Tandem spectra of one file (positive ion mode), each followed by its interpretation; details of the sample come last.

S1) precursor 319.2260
303.2361 81
302.2177 173
302.1797 58
301.2162 151 C20H29O2+ (H2O lost)
274.2237 63
273.2211 222 C19H29O+ (CH2O2 lost)
255.2105 137 C19H27+ (CH2O2 + H2O lost)
175.0966 244
173.1320 50 C13H17+ (C7H14O3 lost)
163.1115 51 C11H15O+ (C9H16O2 lost)
157.0878 51
151.1117 85 C10H15O+ (C10H16O2 lost)
149.0961 56 C10H13O+ (C10H18O2 lost)
147.1168 94 C11H15+ (C9H16O3 lost)
145.1010 58 C11H13+ (C9H18O3 lost)
135.1169 56
135.0805 48 C9H11O+ (C11H20O2 lost)
133.1013 92
131.0855 65 C10H11+ (C10H20O3 lost)
125.0962 48
123.1170 76 C9H15+ (C11H16O3 lost)
122.0966 116
121.1013 81
119.0858 86 C9H11+
111.0808 75 C7H11O+
109.1015 132 C8H13+
107.0858 99 C8H11+
106.0735 59
105.0702 999 C8H9+
95.0860 135 C7H11+
93.0703 101 C7H9+
91.0546 59 C7H7+
85.0653 51 C5H9O+
83.0861 112 C6H11+
81.0705 133 C6H9+
79.0548 71 C6H7+
Interpretation: Ion formula C20H31O3+; adduct and structure open. Confidence 0.99. Observed at 4.4 min.

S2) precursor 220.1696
220.1694 328 C14H22NO+ precursor
204.1017 19
194.1174 28
176.1070 15
138.0551 10
136.0757 14
124.0394 106
123.1000 82
122.0966 802 C8H12N+ (C6H10O lost)
116.1072 16
112.0396 17
106.0735 94
105.0702 999 C8H9+ (C6H13NO lost)
99.0809 64 C6H11O+ (C8H11N lost)
93.0704 20
79.0548 14
Interpretation: Ion C14H22NO+, likely [M+H]+ of C14H21NO; structure open. Likely class: Fatty Acyls. Confidence 0.99. Observed at 4.4 min.
Chance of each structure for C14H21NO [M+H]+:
  3-methyl-N-(2-phenylethyl)pentanamide, CCC(C)CC(=O)NCCc1ccccc1 0.13
  Phenylethylamide 219.2, CCCCCC(=O)NCCc1ccccc1 0.09
  not listed 0.78

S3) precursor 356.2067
339.2721 22
338.2684 81
240.1227 38
223.1156 162
222.1122 999 C12H16NO3+ (C6H14O3 lost)
205.1051 36
205.0857 29
204.1018 202
195.1207 34
194.1175 249 C11H16NO2+ (C7H14O4 lost)
187.0753 18
186.0913 23
177.1100 13
177.0909 31
176.1069 104 C11H14NO+ (C7H16O5 lost)
148.1118 26
138.1275 21
138.0548 54 C7H8NO2+
136.0756 107 C8H10NO+
131.0856 16
126.0550 21
125.0961 14
125.0428 40
124.0394 586 C6H6NO2+
122.0602 14
112.0395 113 C5H6NO2+
109.1014 16
107.0858 14
99.0808 25
97.1016 13
96.0448 26
95.0859 24
93.0703 59 C7H9+
83.0861 26
81.0704 36
76.0399 62 C2H6NO2+
Interpretation: Ion C18H30NO6+, likely [M+H]+ of C18H29NO6; structure open. Confidence 0.78. Observed at 4.4 min.

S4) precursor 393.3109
393.3109 999 C23H41N2O3+ precursor
376.3027 81
375.3018 248 C23H39N2O2+ (H2O lost)
375.2169 46
358.2939 96
357.2897 288 C23H37N2O+ (2 H2O lost)
331.2242 76
296.2414 56
295.2377 259 C17H31N2O2+ (C6H10O lost)
293.2111 101 C18H29O3+ (C5H12N2 lost)
279.2126 57
278.2343 61
278.2069 221
277.2273 532 C17H29N2O+ (C6H12O2 lost)
260.2004 108 C17H26NO+ (C6H15NO2 lost)
224.2199 48
223.2167 261 C14H27N2+ (C9H14O3 lost)
207.1937 51
206.1902 277 C14H24N+ (C9H17NO3 lost)
189.1119 61
151.1116 67 C10H15O+
148.1119 49 C10H14N+
136.1119 73 C9H14N+
135.0805 49 C9H11O+
125.0962 153
109.1015 50 C8H13+
107.0858 83 C8H11+
99.0808 102 C6H11O+
97.1016 143 C7H13+
95.0859 79 C7H11+
93.0703 64 C7H9+
86.0969 122 C5H12N+
84.0813 72 C5H10N+
83.0861 62 C6H11+
81.0705 83 C6H9+
79.0547 50 C6H7+
Interpretation: Ion formula C23H41N2O3+; adduct and structure open. Confidence 0.98. Observed at 4.4 min.

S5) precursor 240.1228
223.1154 70
222.1122 436 C12H16NO3+ (H2O lost)
205.1051 28
205.0857 35
204.1017 172 C12H14NO2+ (2 H2O lost)
195.1207 40
194.1174 265 C11H16NO2+ (CH2O2 lost)
187.0753 26
186.0911 28
177.0909 46 C11H13O2+ (CH5NO2 lost)
176.1068 147 C11H14NO+ (CH2O2 + H2O lost)
149.0961 23
148.1118 48 C10H14N+ (C2H4O4 lost)
138.0548 94 C7H8NO2+ (C5H10O2 lost)
136.0756 147 C8H10NO+ (C4H8O3 lost)
131.0855 45 C10H11+ (C2H7NO4 lost)
126.0549 30
125.0960 30
125.0426 70
124.0394 999 C6H6NO2+ (C6H12O2 lost)
122.0603 27
121.1013 28
112.0395 212 C5H6NO2+ (C7H12O2 lost)
109.1014 42 C8H13+ (C4H5NO4 lost)
107.0858 39
107.0494 27
105.0701 26
98.0240 23
97.1016 37
96.0447 66 C5H6NO+ (C7H12O3 lost)
95.0859 45 C7H11+ (C5H7NO4 lost)
93.0703 127 C7H9+ (C5H9NO4 lost)
91.0546 28
83.0860 69 C6H11+ (C6H7NO4 lost)
81.0704 65 C6H9+ (C6H9NO4 lost)
79.0548 30
Interpretation: Ion C12H18NO4+, likely [M+H]+ of C12H17NO4; structure open. Confidence 0.97. Observed at 4.4 min.

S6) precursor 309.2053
309.2048 305 C18H29O4+ precursor
292.1982 254
291.1949 999 C18H27O3+ (H2O lost)
275.2000 165
274.1878 218
273.1845 848 C18H25O2+ (2 H2O lost)
263.2002 230 C17H27O2+ (CH2O2 lost)
255.1739 284 C18H23O+ (3 H2O lost)
245.1897 184 C17H25O+ (CH2O2 + H2O lost)
207.1377 257
193.1221 246
175.1115 291 C12H15O+ (C6H14O3 lost)
171.1165 186
163.1116 250 C11H15O+ (C7H14O3 lost)
161.0959 219 C11H13O+ (C7H16O3 lost)
159.1166 184 C12H15+ (C6H14O4 lost)
151.1116 161 C10H15O+ (C8H14O3 lost)
149.0960 197 C10H13O+ (C8H16O3 lost)
147.1167 276 C11H15+ (C7H14O4 lost)
145.1010 283 C11H13+ (C7H16O4 lost)
137.0960 190 C9H13O+ (C9H16O3 lost)
135.1167 430
133.1011 311
131.0855 260 C10H11+ (C8H18O4 lost)
121.1013 537
119.0856 266 C9H11+ (C9H18O4 lost)
109.1014 244 C8H13+
107.0858 414 C8H11+
105.0701 250 C8H9+
95.0859 457 C7H11+
93.0703 505 C7H9+
91.0546 187 C7H7+
85.0652 172 C5H9O+
83.0860 163 C6H11+
81.0704 543 C6H9+
79.0547 294 C6H7+
Interpretation: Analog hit: FA 18:2;O3 | [M+H-2H2O]+ | delta +15.9949 | +O. Ion formula C18H29O4+. Treat the relationship as a lead only. Observed at 4.4 min.

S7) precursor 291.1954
291.1951 999 C18H27O3+ precursor
275.2003 143
274.1878 77
273.1847 307 C18H25O2+ (H2O lost)
255.1740 90 C18H23O+ (2 H2O lost)
245.1898 102 C17H25O+ (CH2O2 lost)
193.1222 58 C12H17O2+ (C6H10O lost)
177.1272 65 C12H17O+ (C6H10O2 lost)
175.1116 109
171.1166 55
163.1116 109 C11H15O+ (C7H12O2 lost)
161.0959 67
159.1167 81 C12H15+ (C6H12O3 lost)
151.1116 108 C10H15O+ (C8H12O2 lost)
149.0960 140 C10H13O+ (C8H14O2 lost)
147.1167 77 C11H15+ (C7H12O3 lost)
145.1011 92 C11H13+ (C7H14O3 lost)
137.0960 122 C9H13O+ (C9H14O2 lost)
135.1168 146
135.0804 55 C9H11O+ (C9H16O2 lost)
133.1012 115
131.0856 96 C10H11+ (C8H16O3 lost)
121.1013 232
119.0857 96 C9H11+ (C9H16O3 lost)
109.1014 86 C8H13+ (C10H14O3 lost)
107.0858 148 C8H11+ (C10H16O3 lost)
105.0702 120 C8H9+ (C10H18O3 lost)
99.0808 62
95.0859 151 C7H11+ (C11H16O3 lost)
95.0496 81
93.0703 304 C7H9+ (C11H18O3 lost)
91.0546 90 C7H7+
85.0653 83
83.0860 57 C6H11+
81.0704 176 C6H9+
79.0548 193 C6H7+
Interpretation: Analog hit: 6-Oxocativic acid | CC1=CC(=O)C2C(C)(C)CCCC2(C)C1CCC(C)CC(=O)O | [M+H]+ | delta -30.0470 | -C2H6. Ion C18H27O3+, neutral C18H26O3. The link is tentative. May be an in-source fragment of S6. Observed at 4.4 min.

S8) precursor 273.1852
273.1848 999 C18H25O2+ precursor
256.1775 41
255.1742 195 C18H23O+ (H2O lost)
245.1898 83 C17H25O+ (CO lost)
237.1637 88 C18H21+ (2 H2O lost)
227.1791 97 C17H23+ (CH2O2 lost)
195.1168 37 C15H15+ (C3H10O2 lost)
189.1273 56 C13H17O+ (C5H8O lost)
175.1116 121 C12H15O+ (C6H10O lost)
173.1346 56
171.1167 117 C13H15+ (C5H10O2 lost)
169.1010 39 C13H13+ (C5H12O2 lost)
163.1118 38 C11H15O+ (C7H10O lost)
161.1325 34 C12H17+ (C6H8O2 lost)
161.0960 74 C11H13O+ (C7H12O lost)
159.1168 149 C12H15+ (C6H10O2 lost)
157.1012 80 C12H13+ (C6H12O2 lost)
147.1168 99 C11H15+ (C7H10O2 lost)
145.1012 204 C11H13+ (C7H12O2 lost)
143.0855 38 C11H11+ (C7H14O2 lost)
135.0804 35 C9H11O+ (C9H14O lost)
133.1012 107
131.0856 239 C10H11+ (C8H14O2 lost)
129.0701 49 C10H9+ (C8H16O2 lost)
121.1013 60
121.0650 53 C8H9O+ (C10H16O lost)
119.0858 98 C9H11+ (C9H14O2 lost)
117.0701 106 C9H9+ (C9H16O2 lost)
109.1015 47 C8H13+ (C10H12O2 lost)
107.0858 45 C8H11+ (C10H14O2 lost)
105.0702 99 C8H9+ (C10H16O2 lost)
95.0860 87 C7H11+ (C11H14O2 lost)
93.0703 72 C7H9+ (C11H16O2 lost)
91.0547 100 C7H7+ (C11H18O2 lost)
81.0705 101 C6H9+ (C12H16O2 lost)
79.0548 55 C6H7+ (C12H18O2 lost)
Interpretation: Ion formula C18H25O2+; adduct and structure open. Confidence 1.00. Observed at 4.4 min.

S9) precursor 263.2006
263.2004 999 C17H27O2+ precursor
245.1898 68 C17H25O+ (H2O lost)
227.1793 56 C17H23+ (2 H2O lost)
181.1222 80 C11H17O2+ (C6H10 lost)
167.1065 51 C10H15O2+ (C7H12 lost)
163.1117 109 C11H15O+ (C6H12O lost)
161.1324 55 C12H17+ (C5H10O2 lost)
159.1166 36 C12H15+ (C5H12O2 lost)
151.1118 35 C10H15O+ (C7H12O lost)
149.1325 141 C11H17+ (C6H10O2 lost)
149.0961 75 C10H13O+ (C7H14O lost)
147.1168 77 C11H15+ (C6H12O2 lost)
145.1012 83 C11H13+ (C6H14O2 lost)
137.0961 40 C9H13O+ (C8H14O lost)
136.1203 79
135.1169 647
135.0808 28
133.1013 85
131.0856 72 C10H11+ (C7H16O2 lost)
123.1170 38 C9H15+ (C8H12O2 lost)
123.0804 36 C8H11O+ (C9H16O lost)
122.1047 97
121.1014 878
121.0653 44 C8H9O+ (C9H18O lost)
119.0858 73 C9H11+ (C8H16O2 lost)
109.1015 135 C8H13+ (C9H14O2 lost)
107.0859 329 C8H11+ (C9H16O2 lost)
105.0702 61 C8H9+ (C9H18O2 lost)
95.0860 257 C7H11+ (C10H16O2 lost)
94.0735 28
93.0704 372 C7H9+ (C10H18O2 lost)
91.0547 72 C7H7+ (C10H20O2 lost)
85.0654 32
83.0861 67 C6H11+ (C11H16O2 lost)
81.0705 308 C6H9+ (C11H18O2 lost)
79.0548 224 C6H7+ (C11H20O2 lost)
Interpretation: Ion formula C17H27O2+; adduct and structure open. Confidence 1.00. Observed at 4.4 min.

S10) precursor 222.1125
222.1124 306 C12H16NO3+ precursor
205.1587 54
204.1019 155 C12H14NO2+ (H2O lost)
201.0959 185
194.1176 186 C11H16NO2+ (CO lost)
192.0905 150
187.1480 75
183.0853 50
178.0935 105
176.1069 118 C11H14NO+ (CH2O2 lost)
163.1481 101
149.0962 69 C10H13O+ (C2H3NO2 lost)
149.0234 103 C8H5O3+ (C4H11N lost)
138.0548 102 C7H8NO2+ (C5H8O lost)
136.0757 121 C8H10NO+ (C4H6O2 lost)
131.0856 81 C10H11+ (C2H5NO3 lost)
125.0429 56
124.0395 999 C6H6NO2+ (C6H10O lost)
123.1000 56
121.1014 107
121.0651 52 C8H9O+ (C4H7NO2 lost)
119.0858 62 C9H11+ (C3H5NO3 lost)
112.0760 57 C6H10NO+ (C6H6O2 lost)
112.0396 174 C5H6NO2+ (C7H10O lost)
109.1015 130 C8H13+ (C4H3NO3 lost)
107.0858 133 C8H11+ (C4H5NO3 lost)
106.0735 77
105.0703 120 C8H9+ (C4H7NO3 lost)
96.0448 72 C5H6NO+ (C7H10O2 lost)
95.0860 263 C7H11+ (C5H5NO3 lost)
95.0496 144 C6H7O+ (C6H9NO2 lost)
93.0704 259 C7H9+ (C5H7NO3 lost)
91.0547 72 C7H7+ (C5H9NO3 lost)
83.0861 104 C6H11+ (C6H5NO3 lost)
81.0705 254 C6H9+ (C6H7NO3 lost)
79.0548 92 C6H7+ (C6H9NO3 lost)
Interpretation: Ion formula C12H16NO3+; adduct and structure open. Confidence 1.00. Observed at 4.4 min.

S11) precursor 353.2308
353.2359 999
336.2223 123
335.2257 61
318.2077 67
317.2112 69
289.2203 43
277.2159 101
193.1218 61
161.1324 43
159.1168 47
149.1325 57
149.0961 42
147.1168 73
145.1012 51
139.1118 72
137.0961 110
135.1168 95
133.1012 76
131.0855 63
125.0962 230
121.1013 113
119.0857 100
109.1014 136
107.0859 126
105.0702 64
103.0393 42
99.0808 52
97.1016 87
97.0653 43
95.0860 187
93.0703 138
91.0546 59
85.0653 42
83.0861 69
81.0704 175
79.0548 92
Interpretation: Unassigned. Observed at 4.4 min.

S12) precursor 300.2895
300.2893 999 C18H38NO2+ precursor
282.2070 89
265.2521 84 C18H33O+ (H2O + NH3 lost)
247.2418 102 C18H31+ (2 H2O + NH3 lost)
189.1122 60
173.1194 214
172.1330 174 C9H18NO2+ (C9H20 lost)
163.1481 74 C12H19+ (C6H19NO2 lost)
155.1066 89 C9H15O2+ (C9H23N lost)
154.1225 468 C9H16NO+ (C9H22O lost)
149.1325 103 C11H17+ (C7H21NO2 lost)
148.0604 60
139.1116 114 C9H15O+ (C9H23NO lost)
137.0961 73 C9H13O+ (C9H25NO lost)
135.1169 123
133.1013 69
128.1071 126
125.0962 142
121.1013 155
120.0657 75
119.0857 86 C9H11+ (C9H27NO2 lost)
111.1170 61 C8H15+ (C10H23NO2 lost)
111.0807 136 C7H11O+ (C11H27NO lost)
109.1015 352 C8H13+ (C10H25NO2 lost)
107.0858 136 C8H11+ (C10H27NO2 lost)
105.0702 261 C8H9+ (C10H29NO2 lost)
100.1124 65
99.0808 62 C6H11O+
97.1016 158 C7H13+
97.0652 82 C6H9O+
95.0860 249 C7H11+
93.0703 137 C7H9+
85.1017 91 C6H13+
83.0861 240 C6H11+
81.0705 245 C6H9+
79.0548 63 C6H7+
Interpretation: Ion formula C18H38NO2+; adduct and structure open. Confidence 0.95. Observed at 4.5 min.

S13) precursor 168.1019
168.1018 945 C9H14NO2+ precursor
151.0948 54
151.0755 50 C9H11O2+ (NH3 lost)
150.0913 429 C9H12NO+ (H2O lost)
140.1069 77 C8H14NO+ (CO lost)
133.1012 49
133.0648 74 C9H9O+ (H2O + NH3 lost)
126.0915 145 C7H12NO+ (C2H2O lost)
124.1122 107 C8H14N+ (CO2 lost)
123.0806 91 C8H11O+ (CH3NO lost)
122.0966 351 C8H12N+ (CH2O2 lost)
122.0603 52 C7H8NO+ (C2H6O lost)
114.0552 65 C5H8NO2+ (C4H6 lost)
113.0430 65
112.0396 999 C5H6NO2+ (C4H8 lost)
109.1014 41 C8H13+ (CHNO2 lost)
109.0650 73 C7H9O+ (C2H5NO lost)
109.0529 40
109.0288 36
108.0811 92 C7H10N+ (C2H4O2 lost)
108.0447 49 C6H6NO+ (C3H8O lost)
107.0858 155 C8H11+ (CH3NO2 lost)
105.0702 219 C8H9+ (CH5NO2 lost)
100.0841 66
99.0808 911 C6H11O+ (C3H3NO lost)
98.0969 91 C6H12N+ (C3H2O2 lost)
98.0241 411 C4H4NO2+ (C5H10 lost)
97.0288 37
96.0448 442 C5H6NO+ (C4H8O lost)
95.0860 134 C7H11+ (C2H3NO2 lost)
94.0657 98 C6H8N+ (C3H6O2 lost)
93.0704 46 C7H9+ (C2H5NO2 lost)
91.0547 50 C7H7+ (C2H7NO2 lost)
81.0705 267 C6H9+ (C3H5NO2 lost)
80.0501 37
79.0548 124 C6H7+ (C3H7NO2 lost)
Interpretation: Ion formula C9H14NO2+; adduct and structure open. Confidence 0.99. Observed at 4.5 min.

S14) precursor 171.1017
155.1065 54
154.1224 27
153.0909 39
150.0141 26
148.9771 19
145.1010 25
137.0961 33
135.0804 74 C9H11O+ (2 H2O lost)
131.0855 78
129.0700 19
126.0995 41
125.0962 356
119.0857 42
117.0700 40 C9H9+ (3 H2O lost)
111.0807 70 C7H11O+ (C2H4O2 lost)
111.0443 50 C6H7O2+ (C3H8O lost)
109.1014 537 C8H13+ (CH2O3 lost)
109.0652 21
108.0891 29
107.0858 309 C8H11+ (CH2O2 + H2O lost)
105.0701 28
101.0964 28
98.1049 93
97.1016 999 C7H13+ (C2H2O3 lost)
95.0860 64 C7H11+ (C2H4O3 lost)
93.0703 116 C7H9+ (C2H6O3 lost)
91.0547 61 C7H7+ (C2H8O3 lost)
89.0714 55
85.0653 29
84.0893 48
83.0861 584 C6H11+ (C3H4O3 lost)
83.0497 62 C5H7O+ (C4H8O2 lost)
82.0737 19
81.0704 223 C6H9+ (C3H6O3 lost)
80.0582 17
79.0548 214 C6H7+ (C3H8O3 lost)
Interpretation: Ion formula C9H15O3+; adduct and structure open. Confidence 1.00. Observed at 4.5 min.

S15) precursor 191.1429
191.1429 682 C13H19O+ precursor
175.1116 110 C12H15O+ (CH4 lost)
174.1359 74
173.1324 414 C13H17+ (H2O lost)
173.0961 127
163.1478 58 C12H19+ (CO lost)
163.1116 64 C11H15O+ (C2H4 lost)
157.1010 82 C12H13+ (CH6O lost)
149.0961 58 C10H13O+ (C3H6 lost)
147.1168 189 C11H15+ (C2H4O lost)
145.1010 167 C11H13+ (C2H6O lost)
135.1169 67
133.1012 279
133.0648 86 C9H9O+ (C4H10 lost)
132.0887 57
131.0856 477 C10H11+ (C3H8O lost)
129.0699 68 C10H9+ (C3H10O lost)
121.1013 143
119.0857 150 C9H11+ (C4H8O lost)
117.0700 152 C9H9+ (C4H10O lost)
109.1015 82 C8H13+ (C5H6O lost)
109.0650 82 C7H9O+ (C6H10 lost)
107.0858 398 C8H11+ (C5H8O lost)
107.0495 113 C7H7O+ (C6H12 lost)
105.0702 227 C8H9+ (C5H10O lost)
97.0652 63 C6H9O+ (C7H10 lost)
95.0859 196 C7H11+ (C6H8O lost)
95.0496 149 C6H7O+ (C7H12 lost)
94.0736 74
93.0703 999 C7H9+ (C6H10O lost)
91.0547 460 C7H7+ (C6H12O lost)
83.0860 60 C6H11+ (C7H8O lost)
83.0497 89 C5H7O+ (C8H12 lost)
81.0704 285 C6H9+ (C7H10O lost)
81.0341 75 C5H5O+ (C8H14 lost)
79.0548 398 C6H7+ (C7H12O lost)
Interpretation: Ion formula C13H19O+; adduct and structure open. Confidence 1.00. Observed at 4.5 min.

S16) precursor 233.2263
233.2262 899 C17H29+ precursor
217.1950 122 C16H25+ (CH4 lost)
215.1793 42
191.1793 67 C14H23+ (C3H6 lost)
177.1638 40
175.1479 32
165.1639 42 C12H21+ (C5H8 lost)
163.1481 70 C12H19+ (C5H10 lost)
161.1325 47 C12H17+ (C5H12 lost)
151.1481 184 C11H19+ (C6H10 lost)
150.1359 39
149.1325 305 C11H17+ (C6H12 lost)
147.1168 70 C11H15+ (C6H14 lost)
137.1325 134 C10H17+ (C7H12 lost)
136.1201 107
135.1169 933
133.1012 98
131.0856 42
123.1169 104 C9H15+ (C8H14 lost)
122.1046 99
121.1014 999
119.0858 79 C9H11+ (C8H18 lost)
109.1015 265 C8H13+ (C9H16 lost)
107.0858 268 C8H11+ (C9H18 lost)
105.0702 72 C8H9+ (C9H20 lost)
97.1016 51 C7H13+ (C10H16 lost)
97.0652 32
96.0891 45
95.0860 686 C7H11+ (C10H18 lost)
95.0496 36
93.0703 410 C7H9+ (C10H20 lost)
91.0546 79 C7H7+ (C10H22 lost)
83.0861 110 C6H11+ (C11H18 lost)
82.0737 41
81.0705 650 C6H9+ (C11H20 lost)
79.0548 240 C6H7+ (C11H22 lost)
Interpretation: Ion formula C17H29+; adduct and structure open. Confidence 1.00. Observed at 4.5 min.

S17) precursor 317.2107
317.2106 908 C20H29O3+ precursor
301.2154 591
299.2050 929
281.1888 445
280.2347 366
215.1429 999 C15H19O+ (C5H10O2 lost)
203.1430 353 C14H19O+ (C6H10O2 lost)
173.1193 644
169.1010 399 C13H13+ (C7H16O3 lost)
159.0803 633 C11H11O+ (C9H18O2 lost)
149.0961 294 C10H13O+ (C10H16O2 lost)
147.0803 509 C10H11O+ (C10H18O2 lost)
145.1012 340 C11H13+ (C9H16O3 lost)
145.0648 422 C10H9O+ (C10H20O2 lost)
143.0855 322 C11H11+ (C9H18O3 lost)
133.1012 354
133.0648 424 C9H9O+ (C11H20O2 lost)
131.0856 474 C10H11+ (C10H18O3 lost)
129.0700 321 C10H9+ (C10H20O3 lost)
121.1013 393
121.0649 379 C8H9O+ (C12H20O2 lost)
119.0858 469 C9H11+ (C11H18O3 lost)
117.0701 389 C9H9+
109.1015 933 C8H13+
109.0651 305 C7H9O+
107.0859 450 C8H11+
107.0494 290 C7H7O+
105.0702 695 C8H9+
99.0808 340 C6H11O+
97.1016 378 C7H13+
95.0860 828 C7H11+
93.0703 592 C7H9+
91.0547 461 C7H7+
83.0861 391 C6H11+
81.0704 973 C6H9+
79.0548 424 C6H7+
Interpretation: Ion formula C20H29O3+; adduct and structure open. Confidence 1.00. Observed at 4.6 min.

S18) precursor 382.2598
382.2617 162 C21H36NO5+ precursor
365.2310 88
364.2495 39
319.2238 142
235.2055 83 C16H27O+ (C5H9NO4 lost)
217.1949 123 C16H25+ (C5H11NO5 lost)
161.1322 64 C12H17+
149.1325 38
149.0641 61
148.0604 999 C5H10NO4+
147.1168 63 C11H15+
139.1116 31
137.1325 31
135.1168 99
133.1012 96
131.0534 52
130.0500 799 C5H8NO3+
127.1118 32
125.0962 41
123.1170 53 C9H15+
121.1013 94
119.0857 81 C9H11+
109.1015 151 C8H13+
107.0858 83 C8H11+
105.0702 57 C8H9+
102.0553 296 C4H8NO2+
99.0807 36
97.1016 45 C7H13+
97.0652 47 C6H9O+
95.0860 279 C7H11+
93.0703 101 C7H9+
91.0547 59 C7H7+
84.0449 389 C4H6NO+
83.0861 46 C6H11+
81.0704 234 C6H9+
79.0548 73 C6H7+
Interpretation: Ion C21H36NO5+, likely [M+H]+ of C21H35NO5; structure open. Likely class: Carboxylic acids and derivatives. Confidence 0.94. Observed at 4.6 min.

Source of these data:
Source given for the study: Homo sapiens
Acquired on: Q Exactive
Preparation in this study: Soil swab extracts analysed by LC-MS/MS on a Q Exactive; injection blanks and an extraction blank included.
Time: 18 days since placement
Material: soil beneath corpse left hip
Setting: pine forest
Health: post rupture
Treatment: corpse decomposition
Study: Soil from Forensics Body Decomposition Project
Keywords: Corpse, Swab, Decomposition
